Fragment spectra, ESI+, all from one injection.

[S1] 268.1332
103.0539 74 C8H7+ loss of C9H11NO2
105.0701 953 C8H9+ loss of C9H9NO2
106.0717 76
130.0656 35
148.0756 40
198.1289 55 C14H16N+ loss of C3H2O2
222.1277 85 C16H16N+ loss of CH2O2
223.1281 33
229.1231 25
240.1387 999 C16H18NO+ loss of CO
241.1427 151
250.1209 34
252.1371 40
268.1327 255 precursor
Annotation: Likely formula C17H17NO2 ([M+H]+, ion C17H18NO2+). Confidence 0.91. Retention time: 3.3 min.

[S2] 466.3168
158.0815 76 C7H12NO3+ (*C(C)CCC(O)=NCC(=O)O)
159.1161 74 C12H15+
185.1313 74 C14H17+
199.1482 86 C15H19+
209.1326 118 C16H17+
213.1650 101 C16H21+
227.1439 116 C16H19O+
319.2423 135 C24H31+ loss of C2H13NO6
337.2531 248 C24H33O+ loss of C2H11NO5
412.2841 999 C26H38NO3+ loss of 3 H2O
413.2859 301
430.2953 469 C26H40NO4+ loss of 2 H2O
431.2987 145
448.3054 113 C26H42NO5+ loss of H2O
Annotation: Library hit: glycocholic acid; C26H43NO6; [M+H]+; N(CC(=O)O)=C(O)CCC(C)C1CCC2C3C(O)CC4CC(O)CCC4(C)C3CC(O)C12C. Retention time: 3.0 min.

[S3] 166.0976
107.0597 120 C6H7N2+ loss of C2H5NO
124.0864 999 C6H10N3+ loss of C2H2O
125.0717 44 C6H9N2O+ loss of C2H3N
148.0882 78
149.0705 49 C8H9N2O+ loss of NH3
166.0991 277 precursor
Annotation: Ion formula probably C8H12N3O+. Confidence 0.65. Retention time: 12.0 min.
Chance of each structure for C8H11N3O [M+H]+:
  0.07 N-(4,6-dimethylpyrimidin-2-yl)acetamide, CC(=O)Nc1nc(C)cc(C)n1
  0.06 N-(2,4-diaminophenyl)acetamide, CC(=O)Nc1ccc(N)cc1N
  0.87 something else

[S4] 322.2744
95.0849 140 C7H11+
109.1012 139 C8H13+
123.1152 122
135.1175 142 C10H15+ loss of C10H21NO2
149.1336 208
161.1323 100 C12H17+ loss of C8H19NO2
172.1018 82
177.1642 177 C13H21+ loss of C7H15NO2
203.1783 126 C15H23+ loss of C5H13NO2
259.2416 711 C19H31+ loss of CH5NO2
260.2459 181
287.2393 274
305.2477 999 C20H33O2+ loss of NH3
306.2497 248
Annotation: Likely formula C20H32O2 ([M+NH4]+, ion C20H36NO2+). Confidence 0.98. Retention time: 8.1 min.

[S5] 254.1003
172.0969 999 C8H14NO3+ loss of C2H3NaO2
173.1019 106
174.1053 67
186.1103 42
194.0786 120 C8H13NNaO3+ loss of C2H4O2
254.1001 263 precursor
Annotation: Likely formula C10H17NO5 ([M+Na]+, ion C10H17NNaO5+). Class: Carboxylic acids and derivatives. Confidence 0.91. Retention time: 11.3 min.
Chance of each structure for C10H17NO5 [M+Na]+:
  0.42 2-[acetyl(2-acetyloxyethyl)amino]ethyl acetate, CC(=O)OCCN(CCOC(C)=O)C(C)=O
  0.04 (2-acetamido-3-acetyloxybutyl) acetate, CC(=O)NC(COC(C)=O)C(C)OC(C)=O
  0.03 CC(=O)OCC(COC(C)=O)N(C)C(C)=O (in silico)
  0.51 something else

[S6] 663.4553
251.0450 93
328.0786 99
383.1423 272 C22H24O4P+
384.1436 141
439.2047 728 C26H32O4P+
440.2092 259
495.2665 947 C30H40O4P+ loss of C12H24
496.2719 385
497.2701 71
551.3246 166 C34H48O4P+ loss of C8H16
552.3335 127 C34H49O4P+•
607.3915 362 C38H56O4P+ loss of C4H8
608.3951 223 C38H57O4P+•
663.4526 999 precursor
Annotation: Neutral formula C42H63O4P ([M+H]+); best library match Tris(2,4-di-tert-butylphenyl)phosphate, SMILES CC(C)(C)c1ccc(OP(=O)(Oc2ccc(C(C)(C)C)cc2C(C)(C)C)Oc2ccc(C(C)(C)C)cc2C(C)(C)C)c(C(C)(C)C)c1. Retention time: 11.2 min.

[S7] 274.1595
103.0559 29
105.0694 197 C8H9+ loss of C12H11N
106.0712 14
120.0782 24
165.0702 54 C13H9+ loss of C7H11N
166.0759 36
167.0728 30
180.0806 31 C13H10N+ loss of C7H10
181.0902 27
182.0964 612 C13H12N+ loss of C7H8
183.0968 124
196.1109 43 C14H14N+ loss of C6H6
197.1204 47
274.1597 999 precursor
Annotation: Likely formula C20H19N ([M+H]+, ion C20H20N+). Class: Benzene and substituted derivatives. Confidence 0.99. Retention time: 6.9 min.

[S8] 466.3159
145.1005 74
158.0810 65 C7H12NO3+
173.1302 65
199.1492 163 C15H19+
209.1321 110 C16H17+
227.1801 79 C17H23+
319.2384 234
337.2514 163 C24H33O+ loss of C2H11NO5
338.2560 78
412.2828 999 C26H38NO3+ loss of 3 H2O
413.2867 202
430.2957 450 C26H40NO4+ loss of 2 H2O
431.2953 116
448.3046 87 C26H42NO5+ loss of H2O
Annotation: C26H43NO6, [M+H]+: glycocholic acid or an isomer (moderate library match). CC(CCC(O)=NCC(=O)O)C1CCC2C3C(O)CC4CC(O)CCC4(C)C3CC(O)C12C. Class: Steroids and steroid derivatives. Retention time: 3.0 min.

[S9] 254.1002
172.0975 999 C8H14NO3+ loss of C2H3NaO2
173.0988 155
174.1010 41
186.1111 49
194.0791 118 C8H13NNaO3+ loss of C2H4O2
254.0992 289 precursor
Annotation: Likely formula C10H17NO5 ([M+Na]+, ion C10H17NNaO5+). Class: Carboxylic acids and derivatives. Confidence 0.91. Retention time: 12.3 min.
Chance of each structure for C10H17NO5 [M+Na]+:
  0.42 2-[acetyl(2-acetyloxyethyl)amino]ethyl acetate, CC(=O)OCCN(CCOC(C)=O)C(C)=O
  0.04 (2-acetamido-3-acetyloxybutyl) acetate, CC(=O)NC(COC(C)=O)C(C)OC(C)=O
  0.03 CC(=O)OCC(COC(C)=O)N(C)C(C)=O (in silico)
  0.51 something else

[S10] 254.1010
101.0571 24
172.0978 999 C8H14NO3+ loss of C2H3NaO2
173.1002 116
186.1137 42
194.0781 60 C8H13NNaO3+ loss of C2H4O2
212.1156 25
254.0988 221 precursor
Annotation: Likely formula C10H17NO5 ([M+Na]+, ion C10H17NNaO5+). Class: Carboxylic acids and derivatives. Confidence 0.91. Retention time: 11.8 min.
Chance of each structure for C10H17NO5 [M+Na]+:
  0.42 2-[acetyl(2-acetyloxyethyl)amino]ethyl acetate, CC(=O)OCCN(CCOC(C)=O)C(C)=O
  0.04 (2-acetamido-3-acetyloxybutyl) acetate, CC(=O)NC(COC(C)=O)C(C)OC(C)=O
  0.03 CC(=O)OCC(COC(C)=O)N(C)C(C)=O (in silico)
  0.51 something else

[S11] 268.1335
103.0551 111 C8H7+ loss of C9H11NO2
105.0701 999 C8H9+ loss of C9H9NO2
106.0735 99
148.0758 52 C9H10NO+ loss of C8H8O
176.0733 67
198.1269 40
222.1268 87 C16H16N+ loss of CH2O2
224.1425 42 C16H18N+ loss of CO2
240.1388 910 C16H18NO+ loss of CO
241.1418 159
242.1464 40
250.1241 46 C17H16NO+ loss of H2O
252.1369 100
268.1336 321 precursor
Annotation: Likely formula C17H17NO2 ([M+H]+, ion C17H18NO2+). Confidence 0.90. Retention time: 3.4 min.

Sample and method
Species: Cyanobacteria
Instrument: maXis
Data set: Cyanobacteria Plate 32 33 34
Repository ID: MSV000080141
